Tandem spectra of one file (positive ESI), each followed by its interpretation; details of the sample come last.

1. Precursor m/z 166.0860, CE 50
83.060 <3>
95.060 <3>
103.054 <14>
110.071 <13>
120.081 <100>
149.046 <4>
The ion is C9H12NO2+. Likely class: Carboxylic acids and derivatives. May be an in-source fragment. (p = 1.00). Retention 2.8 min.

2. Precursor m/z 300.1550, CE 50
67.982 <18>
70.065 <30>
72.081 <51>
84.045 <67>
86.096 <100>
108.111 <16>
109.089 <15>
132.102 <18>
Tentative composition C13H22N3O5+. (p = 0.86). Retention 2.9 min.

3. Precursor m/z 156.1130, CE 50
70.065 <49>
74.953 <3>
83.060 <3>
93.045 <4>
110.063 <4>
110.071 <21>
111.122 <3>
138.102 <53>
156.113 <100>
C7H14N3O+; most likely C7H13N3O as [M+H]+. No structure assigned. (p = 0.97). Retention 2.9 min.

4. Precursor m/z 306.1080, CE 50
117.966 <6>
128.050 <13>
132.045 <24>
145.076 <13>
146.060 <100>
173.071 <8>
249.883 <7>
C14H16N3O5+; most likely C14H15N3O5 as [M+H]+. No structure assigned. (p = 0.97). Retention 2.9 min.
Chance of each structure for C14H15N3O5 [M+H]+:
0.08 NC(=O)CC(NC(=O)CC1C(=O)Nc2ccccc21)C(=O)O (in silico)
0.07 O=C(O)CNC(=O)CNC(=O)CC1C(=O)Nc2ccccc21 (in silico)
0.85 not listed

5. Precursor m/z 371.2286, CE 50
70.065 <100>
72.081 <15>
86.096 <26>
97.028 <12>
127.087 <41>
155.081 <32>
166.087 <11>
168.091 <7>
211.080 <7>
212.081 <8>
C17H31N4O5+; most likely C17H30N4O5 as [M+H]+. No structure assigned. Likely class: Polypeptides. (p = 0.95). Retention 2.9 min.
Chance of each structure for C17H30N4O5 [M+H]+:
0.22 CC(C)C(NC(=O)C(NC(=O)C1CCCN1C(=O)CN)C(C)C)C(=O)O (in silico)
0.78 not listed

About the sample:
Species: Escherichia coli
Mass spectrometer: Thermo Orbitrap Exploris 240
Sample: material: culture supernatant; time: 4 h; dose: 4x MIC; strain: clinical isolate
Dataset: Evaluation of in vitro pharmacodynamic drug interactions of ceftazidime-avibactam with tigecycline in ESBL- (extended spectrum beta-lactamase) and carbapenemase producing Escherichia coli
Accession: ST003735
